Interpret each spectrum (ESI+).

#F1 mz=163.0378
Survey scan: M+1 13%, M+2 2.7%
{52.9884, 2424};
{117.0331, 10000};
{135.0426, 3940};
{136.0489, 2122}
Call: Composition C9H7O3+; not identified further. May be an in-source fragment. It comes off at 3.1 min. Energy setting: 10.
Annotated peaks: m/z 135.0426 C8H7O2+ (loss of CO); m/z 117.0331 C8H5O+ (loss of CH2O2)

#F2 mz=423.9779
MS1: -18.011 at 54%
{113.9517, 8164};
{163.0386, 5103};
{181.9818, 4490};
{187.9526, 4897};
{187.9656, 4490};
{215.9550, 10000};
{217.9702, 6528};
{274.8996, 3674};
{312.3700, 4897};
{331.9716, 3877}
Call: No confident match or formula. It comes off at 3.1 min. Energy setting: 10.

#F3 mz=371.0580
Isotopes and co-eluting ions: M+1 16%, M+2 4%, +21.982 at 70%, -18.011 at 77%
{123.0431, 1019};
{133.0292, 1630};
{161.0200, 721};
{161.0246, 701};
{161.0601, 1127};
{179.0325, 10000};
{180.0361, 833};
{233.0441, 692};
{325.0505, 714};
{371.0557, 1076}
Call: Ion C15H15O11+, likely [M+H]+ of C15H14O11; structure open. It comes off at 3.2 min. Energy setting: 10.
Annotated peaks: m/z 371.0557 C15H15O11+ precursor; m/z 233.0441 C12H9O5+; m/z 179.0325 C9H7O4+; m/z 161.0601 C10H9O2+; m/z 123.0431 C7H7O2+

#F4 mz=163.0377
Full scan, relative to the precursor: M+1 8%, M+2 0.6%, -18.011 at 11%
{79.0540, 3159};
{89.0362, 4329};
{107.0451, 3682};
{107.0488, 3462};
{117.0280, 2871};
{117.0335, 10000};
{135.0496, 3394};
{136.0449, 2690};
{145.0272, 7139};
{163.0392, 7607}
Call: Composition C9H7O3+; not identified further. It comes off at 3.3 min. Energy setting: 10.
Annotated peaks: m/z 163.0392 C9H7O3+ precursor; m/z 145.0272 C9H5O2+ (loss of H2O); m/z 117.0335 C8H5O+ (loss of CH2O2); m/z 107.0488 C7H7O+ (loss of C2O2); m/z 79.0540 C6H7+ (loss of C3O3)

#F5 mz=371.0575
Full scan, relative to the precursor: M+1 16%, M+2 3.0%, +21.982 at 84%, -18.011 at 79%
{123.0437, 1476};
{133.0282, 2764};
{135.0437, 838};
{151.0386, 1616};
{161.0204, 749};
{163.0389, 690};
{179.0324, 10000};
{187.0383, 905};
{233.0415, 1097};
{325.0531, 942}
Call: Ion C15H15O11+, likely [M+H]+ of C15H14O11; structure open. It comes off at 3.3 min. Energy setting: 10.
Annotated peaks: m/z 325.0531 C14H13O9+ (loss of CH2O2); m/z 187.0383 C11H7O3+; m/z 179.0324 C9H7O4+; m/z 163.0389 C9H7O3+; m/z 151.0386 C8H7O3+; m/z 135.0437 C8H7O2+; m/z 133.0282 C8H5O2+; m/z 123.0437 C7H7O2+

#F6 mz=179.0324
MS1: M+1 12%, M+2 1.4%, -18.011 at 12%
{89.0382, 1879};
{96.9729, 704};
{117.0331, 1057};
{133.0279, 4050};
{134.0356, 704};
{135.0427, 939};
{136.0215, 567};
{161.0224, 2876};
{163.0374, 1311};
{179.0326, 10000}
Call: Composition C9H7O4+; not identified further. It comes off at 3.3 min. Energy setting: 10.
Annotated peaks: m/z 179.0326 C9H7O4+ precursor; m/z 161.0224 C9H5O3+ (loss of H2O); m/z 135.0427 C8H7O2+ (loss of CO2); m/z 134.0356 C8H6O2+•; m/z 133.0279 C8H5O2+ (loss of CH2O2); m/z 117.0331 C8H5O+ (loss of CH2O3); m/z 89.0382 C7H5+ (loss of C2H2O4)

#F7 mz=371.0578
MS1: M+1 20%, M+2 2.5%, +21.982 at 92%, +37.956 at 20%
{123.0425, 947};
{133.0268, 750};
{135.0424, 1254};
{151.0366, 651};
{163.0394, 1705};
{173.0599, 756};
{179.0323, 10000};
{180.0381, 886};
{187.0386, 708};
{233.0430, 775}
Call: Ion C15H15O11+, likely [M+H]+ of C15H14O11; structure open. It comes off at 3.4 min. Energy setting: 10.
Annotated peaks: m/z 233.0430 C12H9O5+; m/z 187.0386 C11H7O3+; m/z 179.0323 C9H7O4+; m/z 173.0599 C11H9O2+; m/z 163.0394 C9H7O3+; m/z 133.0268 C8H5O2+

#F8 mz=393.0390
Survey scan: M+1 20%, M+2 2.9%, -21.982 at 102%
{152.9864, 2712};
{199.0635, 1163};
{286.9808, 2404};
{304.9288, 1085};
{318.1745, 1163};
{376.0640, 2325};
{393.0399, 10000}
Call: Unknown. It comes off at 3.6 min. Energy setting: 10.

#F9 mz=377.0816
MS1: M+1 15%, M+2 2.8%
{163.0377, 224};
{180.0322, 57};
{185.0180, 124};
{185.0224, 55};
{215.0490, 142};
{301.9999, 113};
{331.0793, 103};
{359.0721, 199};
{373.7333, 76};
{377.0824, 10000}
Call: Composition C16H18NaO9+; not identified further. It comes off at 3.7 min. Energy setting: 10.
Annotated peaks: m/z 377.0824 C16H18NaO9+ precursor; m/z 359.0721 C16H16NaO8+ (loss of H2O); m/z 331.0793 C15H16NaO7+ (loss of CH2O2); m/z 163.0377 C9H7O3+
Possible structures for C16H18O9 [M+Na]+ (probability): Cryptochlorogenic acid, O=C(C=Cc1ccc(O)c(O)c1)OC1C(O)CC(O)(C(=O)O)CC1O (0.11); Chlorogenic Acid, O=C(C=Cc1ccc(O)c(O)c1)OC1CC(O)(C(=O)O)CC(O)C1O (0.08); O=C(C=Cc1cc(O)cc(O)c1)OC1CC(O)(C(=O)O)CC(O)C1O (0.03); O=COC1(O)CC(O)C(OC(=O)C=Cc2ccc(O)c(O)c2)C(O)C1 (0.03); O=C(C=Cc1ccc(O)c(O)c1)OC1CC(O)CC(O)(C(=O)O)C1O (0.03); none of these (0.72)

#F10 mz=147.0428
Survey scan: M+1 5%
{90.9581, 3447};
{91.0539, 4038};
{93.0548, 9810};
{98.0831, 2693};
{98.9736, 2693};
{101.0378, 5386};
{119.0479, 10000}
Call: Composition C9H7O2+; not identified further. It comes off at 3.7 min. Energy setting: 10.
Annotated peaks: m/z 119.0479 C8H7O+ (loss of CO); m/z 101.0378 C8H5+ (loss of CH2O2); m/z 91.0539 C7H7+ (loss of C2O2)

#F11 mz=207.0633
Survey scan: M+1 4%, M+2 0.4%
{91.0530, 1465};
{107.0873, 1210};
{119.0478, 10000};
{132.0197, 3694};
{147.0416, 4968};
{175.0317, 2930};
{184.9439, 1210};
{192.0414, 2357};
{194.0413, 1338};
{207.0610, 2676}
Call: Composition C11H11O4+; not identified further. It comes off at 3.9 min. Energy setting: 10.
Annotated peaks: m/z 192.0414 C10H8O4+•; m/z 119.0478 C8H7O+ (loss of C3H4O3); m/z 91.0530 C7H7+
Possible structures for C11H12O5 [M+H-H2O]+ (probability): Sinapic acid, COc1cc(C=CC(=O)O)cc(OC)c1O (0.15); none of these (0.85)

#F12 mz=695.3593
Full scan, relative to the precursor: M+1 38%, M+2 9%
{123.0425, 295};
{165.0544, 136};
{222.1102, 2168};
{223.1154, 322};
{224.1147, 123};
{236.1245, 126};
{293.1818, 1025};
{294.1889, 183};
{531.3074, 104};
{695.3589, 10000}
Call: Ion C37H51N4O9+, likely [M+H]+ of C37H50N4O9; structure open. It comes off at 4.1 min. Energy setting: 10.
Annotated peaks: m/z 695.3589 C37H51N4O9+ precursor; m/z 294.1889 C13H28NO6+; m/z 293.1818 C11H25N4O5+; m/z 165.0544 C9H9O3+
Possible structures for C37H50N4O9 [M+H]+ (probability): NCCCN(CCCCN(CCCNC(=O)CCc1ccc(O)c(O)c1)C(=O)CCc1ccc(O)c(O)c1)C(=O)CCc1ccc(O)c(O)c1 (0.19); O=C(CCc1ccc(O)c(O)c1)NCCCNCCCCN(CCCNC(=O)CCc1ccc(O)c(O)c1)C(=O)CCc1ccc(O)c(O)c1 (in silico) (0.19); none of these (0.62)

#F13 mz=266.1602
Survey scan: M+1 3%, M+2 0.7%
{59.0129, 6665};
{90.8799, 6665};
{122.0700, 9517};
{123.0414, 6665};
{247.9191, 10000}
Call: Unknown. It comes off at 4.1 min. Energy setting: 10.

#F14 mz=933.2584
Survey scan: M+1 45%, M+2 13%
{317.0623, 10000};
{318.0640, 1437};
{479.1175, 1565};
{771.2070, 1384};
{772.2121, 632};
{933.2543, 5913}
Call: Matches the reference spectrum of Petunidin-3-coumaroyl rutinoside-5-glucoside. Formula C43H49O23, ion [M]+, structure COc1cc(-c2[o+]c3cc(O)cc(OC4OC(CO)C(O)C(O)C4O)c3cc2OC2OC(COC3OC(C)C(OC(=O)C=Cc4ccc(O)cc4)C(O)C3O)C(O)C(O)C2O)cc(O)c1O. No standard was run, so an isomer is possible. Belongs to Phenylpropanoids and polyketides / Flavonoids. It comes off at 4.2 min. Energy setting: 10.
Annotated peaks: m/z 933.2543 C43H49O23+ precursor; m/z 479.1175 C22H23O12+; m/z 317.0623 C16H13O7+

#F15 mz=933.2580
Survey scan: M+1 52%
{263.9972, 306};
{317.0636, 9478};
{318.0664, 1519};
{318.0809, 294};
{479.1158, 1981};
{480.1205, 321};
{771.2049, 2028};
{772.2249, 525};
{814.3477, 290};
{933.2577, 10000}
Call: Tentative: Petunidin-3-coumaroyl rutinoside-5-glucoside (C43H49O23, [M]+), COc1cc(-c2[o+]c3cc(O)cc(OC4OC(CO)C(O)C(O)C4O)c3cc2OC2OC(COC3OC(C)C(OC(=O)C=Cc4ccc(O)cc4)C(O)C3O)C(O)C(O)C2O)cc(O)c1O, or a close isomer. (Phenylpropanoids and polyketides > Flavonoids). It comes off at 4.2 min. Energy setting: 10.
Annotated peaks: m/z 933.2577 C43H49O23+ precursor; m/z 479.1158 C22H23O12+; m/z 317.0636 C16H13O7+

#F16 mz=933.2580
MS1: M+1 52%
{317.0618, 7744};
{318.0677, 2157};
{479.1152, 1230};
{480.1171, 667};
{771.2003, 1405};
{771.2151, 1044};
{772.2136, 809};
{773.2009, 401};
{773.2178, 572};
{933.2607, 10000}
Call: Formula C43H49O23, ion [M]+. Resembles Petunidin-3-coumaroyl rutinoside-5-glucoside (OC1C(COC2OC(C)C(OC(=O)C=Cc3ccc(O)cc3)C(O)C2O)OC(Oc2cc3c(OC4OC(CO)C(O)C(O)C4O)cc(O)cc3[o+]c2-c2cc(O)c(O)c(OC)c2)C(O)C1O) but not peak for peak; possibly an isomer. It comes off at 4.2 min. Energy setting: 10.
Annotated peaks: m/z 933.2607 C43H49O23+ precursor; m/z 772.2136 C37H40O18+•; m/z 479.1152 C22H23O12+

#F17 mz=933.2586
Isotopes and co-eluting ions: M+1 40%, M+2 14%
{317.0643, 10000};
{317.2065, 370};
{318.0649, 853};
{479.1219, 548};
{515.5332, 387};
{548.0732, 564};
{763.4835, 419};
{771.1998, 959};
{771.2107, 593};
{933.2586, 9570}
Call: C43H49O23, [M]+: Petunidin-3-coumaroyl rutinoside-5-glucoside or an isomer (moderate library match). C(OC1OC(C)C(OC(=O)C=Cc2ccc(O)cc2)C(O)C1O)C1OC(Oc2cc3c(OC4OC(CO)C(O)C(O)C4O)cc(O)cc3[o+]c2-c2cc(O)c(O)c(OC)c2)C(O)C(O)C1O. It comes off at 4.2 min. Energy setting: 10.
Annotated peaks: m/z 933.2586 C43H49O23+ precursor; m/z 771.2107 C37H39O18+; m/z 479.1219 C15H27O17+; m/z 317.0643 C16H13O7+

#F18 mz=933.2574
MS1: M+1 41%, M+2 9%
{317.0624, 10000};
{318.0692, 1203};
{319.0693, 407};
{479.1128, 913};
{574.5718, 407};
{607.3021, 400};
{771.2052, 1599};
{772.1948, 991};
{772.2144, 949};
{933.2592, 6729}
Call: Formula C43H49O23, ion [M]+. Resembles Petunidin-3-coumaroyl rutinoside-5-glucoside (COc1cc(-c2[o+]c3cc(O)cc(OC4OC(CO)C(O)C(O)C4O)c3cc2OC2OC(COC3OC(C)C(OC(=O)C=Cc4ccc(O)cc4)C(O)C3O)C(O)C(O)C2O)cc(O)c1O) but not peak for peak; possibly an isomer. Compound class: Flavonoids. It comes off at 4.3 min. Energy setting: 10.
Annotated peaks: m/z 933.2592 C43H49O23+ precursor; m/z 479.1128 C29H19O7+; m/z 317.0624 C16H13O7+

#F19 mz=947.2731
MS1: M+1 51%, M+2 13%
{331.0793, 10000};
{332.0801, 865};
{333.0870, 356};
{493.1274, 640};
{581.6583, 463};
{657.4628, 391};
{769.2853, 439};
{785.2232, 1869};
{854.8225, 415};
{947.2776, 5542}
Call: Ion C44H51O23+, likely [M]+ of C44H51O23; structure open. Likely class: Flavonoids. It comes off at 4.3 min. Energy setting: 10.
Annotated peaks: m/z 947.2776 C44H51O23+ precursor; m/z 785.2232 C38H41O18+; m/z 493.1274 C30H21O7+; m/z 331.0793 C17H15O7+
Possible structures for C44H51O23 [M]+ (probability): Malvidin-3-(p-coumaroyl)-rutinoside-5-glucoside, COc1cc(-c2[o+]c3cc(O)cc(OC4OC(CO)C(O)C(O)C4O)c3cc2OC2OC(COC3OC(C)C(OC(=O)C=Cc4ccc(O)cc4)C(O)C3O)C(O)C(O)C2O)cc(OC)c1O (0.52); COc1cc(-c2[o+]c3cc(O)cc(OC4OC(CO)C(O)C(O)C4O)c3cc2OC2OC(COC3OC(C)C(O)C(O)C3O)C(O)C(OC(=O)C=Cc3ccc(O)cc3)C2O)cc(OC)c1O (0.04); none of these (0.44)

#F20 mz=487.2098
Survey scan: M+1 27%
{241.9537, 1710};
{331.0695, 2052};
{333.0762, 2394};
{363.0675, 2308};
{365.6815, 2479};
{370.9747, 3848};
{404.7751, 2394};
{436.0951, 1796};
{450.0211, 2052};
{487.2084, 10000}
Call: No annotation. It comes off at 4.4 min. Energy setting: 10.

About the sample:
Mass spectrometer: Waters SYNAPT G2-S
